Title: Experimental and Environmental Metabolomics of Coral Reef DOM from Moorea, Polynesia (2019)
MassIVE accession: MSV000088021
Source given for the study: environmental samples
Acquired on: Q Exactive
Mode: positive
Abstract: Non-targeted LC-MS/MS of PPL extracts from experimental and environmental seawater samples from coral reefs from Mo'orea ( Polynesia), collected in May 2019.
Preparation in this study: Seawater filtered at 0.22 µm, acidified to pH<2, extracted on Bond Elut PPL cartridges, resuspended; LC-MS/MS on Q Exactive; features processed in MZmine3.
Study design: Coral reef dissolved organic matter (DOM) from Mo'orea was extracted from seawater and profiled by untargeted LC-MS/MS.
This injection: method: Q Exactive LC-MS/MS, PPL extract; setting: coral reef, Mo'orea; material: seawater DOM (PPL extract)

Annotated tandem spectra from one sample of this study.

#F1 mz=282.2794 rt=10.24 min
**large (15-100%)** 81.0701 [C6H9+],83.0858 [C6H11+ (C12H25NO lost)],93.0701 [C7H9+ (C11H27NO lost)],95.0856 [C7H11+ (C11H25NO lost)],97.0649 [C6H9O+ (C12H27N lost)],97.1013 [C7H13+ (C11H23NO lost)],100.0758 [C5H10NO+ (C13H26 lost)],107.0857 [C8H11+ (C10H25NO lost)],109.1013 [C8H13+ (C10H23NO lost)],111.0806 [C7H11O+ (C11H25N lost)],111.1169 [C8H15+ (C10H21NO lost)],114.0914 [C6H12NO+ (C12H24 lost)],121.1013 [C9H13+ (C9H23NO lost)],135.1170 [C10H15+ (C8H21NO lost)],149.1327 [C11H17+ (C7H19NO lost)],156.1022,247.2424 [C18H31+ (H2O + NH3 lost)],265.2529 [C18H33O+ (NH3 lost)],282.2785 [C18H36NO+ precursor]
**small (0-15%)** 79.0545 [C6H7+],85.1014 [C6H13+ (C12H23NO lost)],86.0603 [C4H8NO+ (C14H28 lost)],119.0493,123.1168 [C9H15+ (C9H21NO lost)],125.0963 [C8H13O+ (C10H23N lost)],128.1071 [C7H14NO+ (C11H22 lost)],137.1329 [C10H17+ (C8H19NO lost)],139.1120 [C9H15O+ (C9H21N lost)],142.1228 [C8H16NO+ (C10H20 lost)],151.1483 [C11H19+ (C7H17NO lost)],153.1275 [C10H17O+ (C8H19N lost)],156.1385 [C9H18NO+ (C9H18 lost)],163.1485,177.1640,191.1798,267.0354
Call: The ion is C18H36NO+. Confidence 1.00.

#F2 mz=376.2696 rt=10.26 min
**large (15-100%)** 83.0493 [C5H7O+],101.0598 [C5H9O2+],111.0441 [C6H7O2+],115.0754 [C6H11O2+],129.0547 [C6H9O3+],143.0704 [C7H11O3+],147.0654 [C6H11O4+],161.0811 [C7H13O4+],163.1483 [C12H19+],181.1589 [C12H21O+ (C7H17NO5 lost)]
**small (0-15%)** 81.0701 [C6H9+],83.0857 [C6H11+],93.0700 [C7H9+],95.0857 [C7H11+],97.0649 [C6H9O+],97.1014 [C7H13+],107.0856 [C8H11+],109.1012 [C8H13+],111.0805 [C7H11O+],119.0856,121.1013 [C9H13+],123.1169 [C9H15+],125.0962 [C8H13O+],133.1014,135.0806,135.1169 [C10H15+],139.0755,189.1124 [C9H17O4+ (C10H21NO2 lost)],199.1694 [C12H23O2+ (C7H15NO4 lost)],203.1279,213.1849 [C13H25O2+ (C6H13NO4 lost)],309.2079,313.2168,327.2201,341.2345,359.2421 [C19H35O6+ (NH3 lost)]
Call: C19H38NO6+; most likely C19H34O6 as [M+NH4]+. No structure assigned. Confidence 1.00.

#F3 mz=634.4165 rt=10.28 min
**large (15-100%)** 87.0442 [C4H7O2+],89.0598 [C4H9O2+],93.0700 [C7H9+],107.0856 [C8H11+],121.0648 [C8H9O+],133.0860 [C6H13O3+],135.0805 [C9H11O+],147.0806 [C10H11O+],165.0912 [C10H13O2+],177.1124 [C8H17O4+],209.1162,233.1903 [C16H25O+],277.2166 [C18H29O2+],315.1821,359.2075 [C18H31O7+],471.3320 [C26H47O7+ (C6H13NO4 lost)],515.3598 [C28H51O8+ (C4H9NO3 lost)],634.4149 [C32H60NO11+ precursor]
**small (0-15%)** 81.0701 [C6H9+],95.0492 [C6H7O+],95.0857 [C7H11+],97.0649 [C6H9O+],109.0648 [C7H9O+],111.0441 [C6H7O2+],119.0858 [C9H11+],121.1011 [C9H13+],123.0807 [C8H11O+],125.0965 [C8H13O+],133.1007 [C10H13+],145.1010 [C11H13+],149.0963 [C10H13O+],155.0703 [C8H11O3+],159.1165 [C12H15+],161.0961 [C11H13O+],191.1071 [C12H15O2+],403.2313
Call: C32H60NO11+; most likely C32H56O11 as [M+NH4]+. No structure assigned. Confidence 0.97.

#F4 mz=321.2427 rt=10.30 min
**large (15-100%)** 81.0701 [C6H9+],93.0699 [C7H9+],95.0856 [C7H11+],107.0855 [C8H11+],109.1012 [C8H13+],121.1012 [C9H13+],123.1169 [C9H15+ (C11H18O3 lost)],135.1169 [C10H15+ (C10H18O3 lost)],147.1169 [C11H15+ (C9H18O3 lost)],149.1326 [C11H17+ (C9H16O3 lost)],257.2265 [C19H29+ (CH2O2 + H2O lost)],275.2368 [C19H31O+ (CH2O2 lost)],285.2213 [C20H29O+ (2 H2O lost)],303.2318 [C20H31O2+ (H2O lost)]
**small (0-15%)** 105.0699 [C8H9+],109.0649 [C7H9O+],119.0856 [C9H11+],131.0856 [C10H11+ (C10H22O3 lost)],133.1012 [C10H13+ (C10H20O3 lost)],145.1013 [C11H13+ (C9H20O3 lost)],159.1169 [C12H15+ (C8H18O3 lost)],161.1326 [C12H17+ (C8H16O3 lost)],173.1327 [C13H17+ (C7H16O3 lost)],177.1275 [C12H17O+ (C8H16O2 lost)],181.1223 [C11H17O2+ (C9H16O lost)],187.1483 [C14H19+ (C6H14O3 lost)],201.1638 [C15H21+ (C5H12O3 lost)],215.1795 [C16H23+ (C4H10O3 lost)],243.2107 [C18H27+ (C2H6O3 lost)],245.1901 [C17H25O+ (C3H8O2 lost)],247.1690 [C16H23O2+ (C4H10O lost)],261.2332,267.2111 [C20H27+ (3 H2O lost)],289.1795,289.2278,321.2437 [C20H33O3+ precursor]
Call: The ion is C20H33O3+. Confidence 1.00.

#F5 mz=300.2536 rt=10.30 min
**large (15-100%)** 81.0701 [C6H9+],83.0857 [C6H11+],95.0856 [C7H11+],109.1013 [C8H13+ (C9H21NO3 lost)],114.0915 [C6H12NO+ (C11H22O2 lost)],268.2273 [C16H30NO2+ (CH4O lost)],282.2793,283.1920
**small (0-15%)** 85.1014 [C6H13+],93.0700 [C7H9+],97.0650 [C6H9O+],97.1013 [C7H13+],100.0757 [C5H10NO+],107.0857 [C8H11+ (C9H23NO3 lost)],111.0807 [C7H11O+ (C10H23NO2 lost)],111.1170 [C8H15+ (C9H19NO3 lost)],121.1013 [C9H13+ (C8H21NO3 lost)],123.1169 [C9H15+ (C8H19NO3 lost)],125.0963 [C8H13O+ (C9H21NO2 lost)],135.1169 [C10H15+ (C7H19NO3 lost)],138.1278 [C9H16N+ (C8H18O3 lost)],139.1119,149.1326 [C11H17+ (C6H17NO3 lost)],152.1433 [C10H18N+ (C7H16O3 lost)],163.1484 [C12H19+ (C5H15NO3 lost)],166.1591 [C11H20N+ (C6H14O3 lost)],205.1951 [C15H25+ (C2H9NO3 lost)],209.1535,222.2217 [C15H28N+ (C2H6O3 lost)],223.2058 [C15H27O+ (C2H7NO2 lost)],233.1542,240.2323 [C15H30NO+ (C2H4O2 lost)],247.2424,250.2166 [C16H28NO+ (CH6O2 lost)],265.2526,268.2028
Call: C17H34NO3+; most likely C17H33NO3 as [M+H]+. No structure assigned. Confidence 0.97.

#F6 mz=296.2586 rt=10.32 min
**large (15-100%)** 81.0701 [C6H9+],93.0700 [C7H9+],95.0856 [C7H11+],107.0856 [C8H11+ (C10H23NO2 lost)],109.1013 [C8H13+ (C10H21NO2 lost)],121.1013 [C9H13+ (C9H21NO2 lost)],123.1169 [C9H15+ (C9H19NO2 lost)],133.1013 [C10H13+ (C8H21NO2 lost)],135.1169 [C10H15+ (C8H19NO2 lost)],141.1275 [C9H17O+ (C9H17NO lost)],163.1483 [C12H19+ (C6H15NO2 lost)],183.1380 [C11H19O2+ (C7H15N lost)],219.1746 [C15H23O+ (C3H11NO lost)],243.2110 [C18H27+ (2 H2O + NH3 lost)],261.2216 [C18H29O+ (H2O + NH3 lost)],278.2480 [C18H32NO+ (H2O lost)],279.1962,279.2322 [C18H31O2+ (NH3 lost)]
**small (0-15%)** 79.0545 [C6H7+],83.0857 [C6H11+],97.1013 [C7H13+ (C11H21NO2 lost)],105.0700 [C8H9+ (C10H25NO2 lost)],119.0856 [C9H11+ (C9H23NO2 lost)],125.0962 [C8H13O+ (C10H21NO lost)],137.1326 [C10H17+ (C8H17NO2 lost)],139.1119 [C9H15O+ (C9H19NO lost)],145.1013 [C11H13+ (C7H21NO2 lost)],147.1169 [C11H15+ (C7H19NO2 lost)],149.1327 [C11H17+ (C7H17NO2 lost)],159.1170 [C12H15+ (C6H19NO2 lost)],161.0963 [C11H13O+ (C7H21NO lost)],161.1327 [C12H17+ (C6H17NO2 lost)],173.1326,175.1483,177.1639 [C13H21+ (C5H13NO2 lost)],201.1639 [C15H21+ (C3H13NO2 lost)]
Call: The ion is C18H34NO2+. Confidence 1.00.

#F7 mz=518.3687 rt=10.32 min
**large (15-100%)** 89.0598,121.0648 [C8H9O+],133.0860,147.0805 [C10H11O+],165.0912 [C10H13O2+],177.1124,219.1746 [C15H23O+],263.2008 [C17H27O2+],403.2331 [C20H35O8+ (C7H17N lost)],501.3428 [C27H49O8+ (NH3 lost)]
**small (0-15%)** 87.0442 [C4H7O2+],91.0542,93.0700 [C7H9+],95.0856,107.0854,109.1014,119.0492,119.0857,121.1011,123.0804,131.0704,135.0805 [C9H11O+],135.1170,149.0962 [C10H13O+],163.1118 [C11H15O+],167.1070,191.1069 [C12H15O2+],209.1174 [C12H17O3+],211.1323,221.1380,235.1322,245.1904,307.2271,315.1805 [C16H27O6+],359.2077,518.3698 [C27H52NO8+ precursor]
Call: C27H52NO8+; most likely C27H48O8 as [M+NH4]+. No structure assigned. Likely class: Benzene and substituted derivatives. Confidence 0.96.

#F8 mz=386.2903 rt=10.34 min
**large (15-100%)** 89.0598,121.0649 [C8H9O+],133.0860,165.0912 [C10H13O2+],271.1543 [C14H23O5+ (C7H17N lost)]
**small (0-15%)** 81.0701,83.0857,87.0442,91.0543,93.0699 [C7H9+],95.0492,95.0856,97.1012,107.0856,109.1013,114.0914,119.0492,119.0856,121.1010,123.1169,135.0806,135.1167,139.0754,147.0805 [C10H11O+],149.0963,163.1119,177.1123,183.1017 [C10H15O3+],209.1173 [C12H17O3+ (C9H23NO2 lost)],219.1746,227.1272,245.2261,263.2015,263.2373,280.2634,369.2641 [C21H37O5+ (NH3 lost)]
Call: The ion is C21H40NO5+. Confidence 1.00.

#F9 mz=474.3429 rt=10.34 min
**large (15-100%)** 89.0599,121.0649 [C8H9O+],133.0860,147.0806 [C10H11O+],165.0912 [C10H13O2+],177.1124,209.1173 [C12H17O3+],219.1747 [C15H23O+],263.2009,359.2069 [C18H31O7+ (C7H17N lost)],457.3165 [C25H45O7+ (NH3 lost)]
**small (0-15%)** 87.0442 [C4H7O2+],91.0542,93.0700 [C7H9+],95.0493,95.0857,105.0699,107.0856,109.1012,119.0492,119.0857,121.1012,123.0805,135.0806,135.1169,139.1119,145.1015,149.0963 [C10H13O+],163.1119 [C11H15O+],167.1070,191.1069,235.1322,245.1900,271.1537 [C14H23O5+],307.2273,315.1811 [C16H27O6+ (C9H21NO lost)]
Call: C25H48NO7+; most likely C25H44O7 as [M+NH4]+. No structure assigned. Confidence 1.00.

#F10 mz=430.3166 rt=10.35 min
**large (15-100%)** 89.0598,121.0649 [C8H9O+],133.0860,165.0912 [C10H13O2+],209.1174 [C12H17O3+],219.1746 [C15H23O+],263.2009,315.1806 [C16H27O6+ (C7H17N lost)],413.2906 [C23H41O6+ (NH3 lost)]
**small (0-15%)** 81.0701,87.0442 [C4H7O2+],91.0543,93.0700 [C7H9+],95.0493,95.0856,97.0649,107.0705,107.0856,109.1014,119.0493,119.0857,121.1010,135.0806,135.1171,139.0754,145.1011,147.0805 [C10H11O+],149.0963,163.1119,167.1071,177.1124,191.1067,227.1276 [C12H19O4+],271.1533 [C14H23O5+ (C9H21NO lost)],307.2273,311.2944
Call: C23H44NO6+; most likely C23H40O6 as [M+NH4]+. No structure assigned. Confidence 1.00.

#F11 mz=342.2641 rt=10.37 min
**large (15-100%)** 89.0599,93.0700 [C7H9+],121.0649 [C8H9O+],133.0860,165.0912 [C10H13O2+ (C9H23NO2 lost)],227.1280 [C12H19O4+ (C7H17N lost)],275.2006 [C18H27O2+ (CH9NO2 lost)],307.2273 [C19H31O3+ (H2O + NH3 lost)]
**small (0-15%)** 81.0702 [C6H9+],83.0858 [C6H11+],85.0650 [C5H9O+],95.0492 [C6H7O+],95.0856 [C7H11+],107.0857 [C8H11+],109.1013 [C8H13+],119.0857 [C9H11+],121.1013 [C9H13+],123.1169 [C9H15+],133.1010 [C10H13+],135.1170 [C10H15+],139.0755 [C8H11O2+],143.1070 [C8H15O2+ (C11H21NO2 lost)],145.1013 [C11H13+ (C8H23NO4 lost)],147.0806 [C10H11O+ (C9H25NO3 lost)],189.1642,209.1166,219.1384,229.1954 [C17H25+ (C2H11NO4 lost)],247.2055 [C17H27O+ (C2H9NO3 lost)],257.1904 [C18H25O+ (CH11NO3 lost)],280.2361,289.2164 [C19H29O2+ (2 H2O + NH3 lost)],293.1734,293.2099,297.2632,325.2375 [C19H33O4+ (NH3 lost)]
Call: The ion is C19H36NO4+. Confidence 1.00.

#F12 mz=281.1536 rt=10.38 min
**large (15-100%)** 175.0755 [C11H11O2+ (C8H10 lost)],249.1849,263.1432 [C19H19O+ (H2O lost)],281.1535 [C19H21O2+ precursor]
**small (0-15%)** 81.0701 [C6H9+],83.0857 [C6H11+ (C13H10O2 lost)],85.0650,91.0541,93.0699 [C7H9+ (C12H12O2 lost)],95.0856 [C7H11+ (C12H10O2 lost)],97.1013,105.0700,107.0856 [C8H11+ (C11H10O2 lost)],109.0648,109.1012 [C8H13+ (C11H8O2 lost)],119.0856 [C9H11+ (C10H10O2 lost)],121.1012 [C9H13+ (C10H8O2 lost)],123.1167 [C9H15+ (C10H6O2 lost)],133.1013 [C10H13+ (C9H8O2 lost)],135.1167 [C10H15+ (C9H6O2 lost)],137.0599 [C8H9O2+ (C11H12 lost)],137.0963 [C9H13O+ (C10H8O lost)],147.1170 [C11H15+ (C8H6O2 lost)],149.1328,153.0910,161.1325 [C12H17+ (C7H4O2 lost)],193.1224,203.1800,207.1377,221.1324 [C17H17+ (C2H4O2 lost)],221.1538,221.1901,235.1122 [C17H15O+ (C2H6O lost)],235.1487,248.1195,249.1487
Call: C19H21O2+; most likely C19H20O2 as [M+H]+. No structure assigned. Confidence 0.85.

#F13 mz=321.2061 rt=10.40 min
**large (15-100%)** 81.0701 [C6H9+],95.0856 [C7H11+],107.0856 [C8H11+],109.1013 [C8H13+],121.1013 [C9H13+],123.1169 [C9H15+ (C10H14O4 lost)],125.0598 [C7H9O2+ (C12H20O2 lost)],147.1170 [C11H15+ (C8H14O4 lost)],149.1326 [C11H17+ (C8H12O4 lost)],197.1537 [C12H21O2+ (C7H8O2 lost)],243.1744 [C17H23O+ (C2H6O3 lost)],271.1691 [C18H23O2+ (CH6O2 lost)],289.1800 [C18H25O3+ (CH4O lost)],303.2323,321.2056 [C19H29O4+ precursor]
**small (0-15%)** 93.0700 [C7H9+],105.0700 [C8H9+],119.0856 [C9H11+],123.0806 [C8H11O+ (C11H18O3 lost)],131.0856 [C10H11+ (C9H18O4 lost)],133.1012 [C10H13+ (C9H16O4 lost)],135.1169 [C10H15+ (C9H14O4 lost)],137.1327 [C10H17+ (C9H12O4 lost)],145.1014 [C11H13+ (C8H16O4 lost)],159.1170 [C12H15+ (C7H14O4 lost)],165.1275 [C11H17O+ (C8H12O3 lost)],173.1325 [C13H17+ (C6H12O4 lost)],191.1432 [C13H19O+ (C6H10O3 lost)],201.1639 [C15H21+ (C4H8O4 lost)],219.1375 [C14H19O2+ (C5H10O2 lost)],225.1643 [C17H21+ (C2H8O4 lost)],229.1225,229.1586 [C16H21O+ (C3H8O3 lost)],261.1857 [C17H25O2+ (C2H4O2 lost)],285.2215,303.1959 [C19H27O3+ (H2O lost)]
Call: The ion is C19H29O4+. Confidence 1.00.

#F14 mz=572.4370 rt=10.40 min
**large (15-100%)** 85.1014 [C6H13+],89.0599 [C4H9O2+],133.0861 [C6H13O3+],177.1124 [C8H17O4+]
**small (0-15%)** 81.0702 [C6H9+],83.0494 [C5H7O+],83.0857 [C6H11+],87.0443 [C4H7O2+],91.0542 [C7H7+],93.0700 [C7H9+],95.0494 [C6H7O+],95.0856 [C7H11+],99.0442 [C5H7O2+],101.0600 [C5H9O2+],105.0701 [C8H9+],107.0857 [C8H11+],109.0651 [C7H9O+],109.1012 [C8H13+],111.0805 [C7H11O+],111.1170 [C8H15+],117.0913 [C6H13O2+],119.0858 [C9H11+],121.1013 [C9H13+],123.0803 [C8H11O+],125.0963 [C8H13O+],133.1009 [C10H13+],135.0805 [C9H11O+],145.1013 [C11H13+],147.0804 [C10H11O+],147.1169 [C11H15+],149.0963 [C10H13O+],161.0967 [C11H13O+],163.1123 [C11H15O+],229.2158 [C14H29O2+],415.2529 [C18H39O10+ (C10H23N lost)],555.4095 [C28H59O10+ (NH3 lost)]
Call: C28H62NO10+; most likely C28H58O10 as [M+NH4]+. No structure assigned. Likely class: Organooxygen compounds. Confidence 0.92.
Ranked candidates for C28H58O10 [M+NH4]+: CCCCCCCCCCOCCOCCOCCOCCOCCOCCOCCOCCOCCO, p=46% | CC(C)CCCCCCCOCCOCCOCCOCCOCCOCCOCCOCCOCCO, p=5% | none of these, p=49%

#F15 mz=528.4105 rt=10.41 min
**large (15-100%)** 85.1014 [C6H13+],89.0598 [C4H9O2+],133.0860 [C6H13O3+],177.1124 [C8H17O4+]
**small (0-15%)** 81.0701,83.0857,87.0442 [C4H7O2+],93.0701,95.0492,95.0856,97.1013,99.1170,105.0700,107.0706,107.0856,109.0650,109.1011,117.0911 [C6H13O2+],119.0858,121.1013,123.0803,131.0705,135.0805,141.1639,149.0965,165.0909,185.1906,221.1380,229.2166 [C14H29O2+],239.1483,273.2425 [C16H33O3+],283.1751,327.2015,371.2281 [C16H35O9+ (C10H23N lost)],511.3841 [C26H55O9+ (NH3 lost)],528.4094 [C26H58NO9+ precursor]
Call: C26H58NO9+; most likely C26H54O9 as [M+NH4]+. No structure assigned. Confidence 1.00.
Ranked candidates for C26H54O9 [M+NH4]+: CCCCCCCCCCOCCOCCOCCOCCOCCOCCOCCOCCO, p=46% | CC(C)CCCCCCCOCCOCCOCCOCCOCCOCCOCCOCCO, p=5% | none of these, p=49%

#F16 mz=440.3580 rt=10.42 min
**large (15-100%)** 85.1013 [C6H13+],89.0598 [C4H9O2+],133.0860 [C6H13O3+],177.1123 [C8H17O4+],283.1754 [C12H27O7+ (C10H23N lost)],423.3320 [C22H47O7+ (NH3 lost)]
**small (0-15%)** 83.0857,87.0442,97.1013,99.1169,107.0703,117.0910,141.1638,151.0967,185.1901,195.1228,221.1385,229.2165 [C14H29O2+],239.1491,273.2426,379.3055
Call: C22H50NO7+; most likely C22H46O7 as [M+NH4]+. No structure assigned. Confidence 1.00.
Ranked candidates for C22H46O7 [M+NH4]+: CCCCCCCCCCOCCOCCOCCOCCOCCOCCO, p=45% | CC(C)CCCCCCCOCCOCCOCCOCCOCCOCCO, p=6% | none of these, p=49%

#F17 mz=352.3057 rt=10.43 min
**large (15-100%)** 85.1013 [C6H13+],89.0598,133.0859,195.1227 [C8H19O5+ (C10H23N lost)],335.2794 [C18H39O5+ (NH3 lost)]
**small (0-15%)** 83.0857,87.0442,99.1169,107.0703 [C4H11O3+],141.1638,151.0965 [C6H15O4+],177.1122,229.2162,285.1851,317.2112
Call: C18H42NO5+; most likely C18H38O5 as [M+NH4]+. No structure assigned. Confidence 0.99.
Ranked candidates for C18H38O5 [M+NH4]+: 2-[2-[2-(2-decoxyethoxy)ethoxy]ethoxy]ethanol, CCCCCCCCCCOCCOCCOCCOCCO, p=37% | 2-[2-[2-[2-(8-methylnonoxy)ethoxy]ethoxy]ethoxy]ethanol, CC(C)CCCCCCCOCCOCCOCCOCCO, p=5% | none of these, p=58%

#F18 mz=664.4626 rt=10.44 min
**large (15-100%)** 87.0442 [C4H7O2+],89.0598 [C4H9O2+],121.0648 [C8H9O+],133.0860 [C6H13O3+],177.1125 [C8H17O4+],233.1903,277.2165 [C18H29O2+]
**small (0-15%)** 93.0699 [C7H9+],117.0912,119.0492 [C8H7O+],119.0858 [C9H11+],123.0806 [C8H11O+],131.0704 [C6H11O3+],135.0804 [C9H11O+],147.0805 [C10H11O+],149.0963 [C10H13O+],163.1119 [C11H15O+],165.0912 [C10H13O2+],167.1069,175.0965 [C8H15O4+],177.1273,191.1067 [C12H15O2+],193.1223 [C12H17O2+],209.1174 [C12H17O3+],211.1330 [C12H19O3+],221.1386 [C10H21O5+],235.1335,255.1590,259.2059,275.2374,283.1750,303.2322 [C20H31O2+],321.2427 [C20H33O3+],535.3118,647.4373 [C34H63O11+ (NH3 lost)],664.4637 [C34H66NO11+ precursor]
Call: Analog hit: Nonoxynol-9 | CCCCCCCCCc1ccc(OCCOCCOCCOCCOCCOCCOCCOCCOCCO)cc1 | [M+NH4]+ | delta +30.0106 | +CH2O. Ion C34H66NO11+, neutral C34H62O11. The scaffold is a hypothesis.
